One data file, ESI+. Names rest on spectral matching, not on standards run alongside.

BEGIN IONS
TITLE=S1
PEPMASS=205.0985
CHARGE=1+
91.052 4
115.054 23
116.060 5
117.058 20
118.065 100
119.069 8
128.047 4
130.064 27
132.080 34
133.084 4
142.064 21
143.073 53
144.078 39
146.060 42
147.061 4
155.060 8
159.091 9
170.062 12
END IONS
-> Tryptophan, C11H12N2O2, [M+H]+, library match (level 2). SMILES NC(Cc1c[nH]c2ccccc12)C(=O)O A positional isomer or stereoisomer could give the same spectrum. RT 879 s.
Peak assignments: 91.052 = C2H7N2O2+ | 115.054 = C9H7+ | 118.065 = C8H8N+ from *c1c[nH]c2ccccc12 | 130.064 = C9H8N+ indolylmethyl (quinolinium) | 132.080 = C9H10N+ from *Cc1c[nH]c2ccccc12 | 142.064 = C10H8N+ | 146.060 = C9H8NO+ | 155.060 = C10H7N2+ | 159.091 = C10H11N2+ tryptophan immonium

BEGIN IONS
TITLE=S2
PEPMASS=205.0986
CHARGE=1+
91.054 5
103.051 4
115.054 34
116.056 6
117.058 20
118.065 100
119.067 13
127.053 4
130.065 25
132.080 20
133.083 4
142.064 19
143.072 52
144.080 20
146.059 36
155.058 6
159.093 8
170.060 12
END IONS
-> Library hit: Tryptophan; C11H12N2O2; [M+H]+; c1[nH]c2ccccc2c1CC(N)C(=O)O. RT 942 s.
Peak assignments: 91.054 = C7H7+ | 103.051 = C3H7N2O2+ | 115.054 = C9H7+ | 118.065 = C8H8N+ from *c1c[nH]c2ccccc12 | 127.053 = C10H7+ | 130.065 = C9H8N+ indolylmethyl (quinolinium) | 132.080 = C9H10N+ from *Cc1c[nH]c2ccccc12 | 142.064 = C10H8N+ | 144.080 = C10H10N+ | 146.059 = C9H8NO+ | 159.093 = C10H11N2+ tryptophan immonium | 170.060 = C11H8NO+

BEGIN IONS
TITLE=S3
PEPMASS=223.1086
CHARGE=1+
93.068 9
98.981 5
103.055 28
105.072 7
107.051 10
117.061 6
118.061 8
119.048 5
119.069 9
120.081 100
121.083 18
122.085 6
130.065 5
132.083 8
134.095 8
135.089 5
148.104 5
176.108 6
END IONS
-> Putatively Glycyl-L-phenylalanine (C11H14N2O3, [M+H]+): NCC(=O)NC(Cc1ccccc1)C(=O)O Regioisomers cannot be ruled out by MS2. RT 915 s.
Peak assignments: 103.055 = C8H7+ | 107.051 = C7H7O+ | 119.048 = C8H7O+ | 119.069 = C5H11O3+ | 120.081 = C8H10N+ phenylalanine immonium | 130.065 = C9H8N+ | 134.095 = C9H12N+

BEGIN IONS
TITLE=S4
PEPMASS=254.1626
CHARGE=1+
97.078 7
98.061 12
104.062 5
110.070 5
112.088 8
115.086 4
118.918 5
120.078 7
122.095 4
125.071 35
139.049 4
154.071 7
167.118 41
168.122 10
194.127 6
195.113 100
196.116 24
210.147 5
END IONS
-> Likely formula C11H19N5O2 ([M+H]+, ion C11H20N5O2+). Class: Carboxylic acids and derivatives. (p = 0.94). RT 830 s.
Peak assignments: 98.061 = C5H8NO+ | 110.070 = C5H8N3+ | 115.086 = C5H11N2O+ | 122.095 = C8H12N+ | 125.071 = C6H9N2O+ | 154.071 = C5H8N5O+ | 167.118 = C9H15N2O+ | 194.127 = C10H16N3O+ | 195.113 = C10H15N2O2+
Possible structures for C11H19N5O2 [M+H]+ (probability): Verpacamide A, NC(N)=NCCCC1NC(=O)C2CCCN2C1=O: 54% | none of these: 46%

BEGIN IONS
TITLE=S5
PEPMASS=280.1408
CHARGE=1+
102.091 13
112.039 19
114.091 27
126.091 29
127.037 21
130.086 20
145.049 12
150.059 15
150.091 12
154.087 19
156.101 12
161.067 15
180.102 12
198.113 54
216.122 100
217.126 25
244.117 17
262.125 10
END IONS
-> Likely formula C11H21NO7 ([M+H]+, ion C11H22NO7+). Class: Carboxylic acids and derivatives. (p = 0.95). RT 325 s.
Peak assignments: 102.091 = C5H12NO+ | 112.039 = C5H6NO2+ | 114.091 = C6H12NO+ | 126.091 = C7H12NO+ | 130.086 = C6H12NO2+ | 145.049 = C6H9O4+ | 150.091 = C9H12NO+ | 154.087 = C8H12NO2+ | 156.101 = C8H14NO2+ | 180.102 = C10H14NO2+ | 198.113 = C10H16NO3+ | 216.122 = C10H18NO4+ | 244.117 = C11H18NO5+
Possible structures for C11H21NO7 [M+H]+ (probability): CC(C)C(NCC(=O)C(O)C(O)C(O)CO)C(=O)O: 22% | N-(1-Deoxy-1-fructosyl)valine, CC(C)C(NCC1(O)OC(CO)C(O)C1O)C(=O)O: 20% | N-(1-deoxy-fructopyranos-1-yl)-valine betaine, CC(C)C(NCC1(O)OCC(O)C(O)C1O)C(=O)O: 19% | CC(C)C(NC(C=O)C(O)C(O)C(O)CO)C(=O)O: 8% | none of these: 31%

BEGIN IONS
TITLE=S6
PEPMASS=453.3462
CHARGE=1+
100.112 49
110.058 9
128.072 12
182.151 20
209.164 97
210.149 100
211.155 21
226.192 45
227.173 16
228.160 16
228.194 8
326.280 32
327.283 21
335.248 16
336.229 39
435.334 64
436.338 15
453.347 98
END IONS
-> Ion formula C24H45N4O4+; adduct and structure open. Class: Lactams. (p = 1.00). RT 1099 s.
Peak assignments: 100.112 = C6H14N+ | 128.072 = C6H10NO2+ | 209.164 = C12H21N2O+ | 210.149 = C12H20NO2+ | 211.155 = C10H19N4O+ | 226.192 = C12H24N3O+ | 227.173 = C12H23N2O2+ | 228.160 = C12H22NO3+ | 326.280 = C18H36N3O2+ | 335.248 = C23H31N2+ | 336.229 = C18H30N3O3+ | 435.334 = C24H43N4O3+ | 453.347 = precursor

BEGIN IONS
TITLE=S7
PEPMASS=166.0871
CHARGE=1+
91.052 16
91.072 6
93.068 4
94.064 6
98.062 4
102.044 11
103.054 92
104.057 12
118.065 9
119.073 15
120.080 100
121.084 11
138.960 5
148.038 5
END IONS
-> Likely formula C9H11NO2 ([M+H]+, ion C9H12NO2+). (p = 0.97). RT 879 s.
Peak assignments: 93.068 = C7H9+ | 94.064 = C6H8N+ | 103.054 = C8H7+ | 118.065 = C8H8N+ | 120.080 = C8H10N+
Possible structures for C9H11NO2 [M+H]+ (probability): Phenylalanine, NC(Cc1ccccc1)C(=O)O: 33% | none of these: 67%

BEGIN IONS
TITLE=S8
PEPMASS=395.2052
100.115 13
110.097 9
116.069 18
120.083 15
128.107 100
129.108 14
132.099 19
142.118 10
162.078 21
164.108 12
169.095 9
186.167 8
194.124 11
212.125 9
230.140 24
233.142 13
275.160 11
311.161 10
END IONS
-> Unknown. RT 941 s.

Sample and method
Organism: Pseudomonas aeruginosa
MS platform: maXis
Preparation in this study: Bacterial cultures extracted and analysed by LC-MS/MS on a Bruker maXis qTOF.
Genotype: phzF2 transposon insertion mutant
Strain: PAO1 phzF2 transposon mutant
Title: Paeruginosa PAO1 - PhzF2 metabolomics
MassIVE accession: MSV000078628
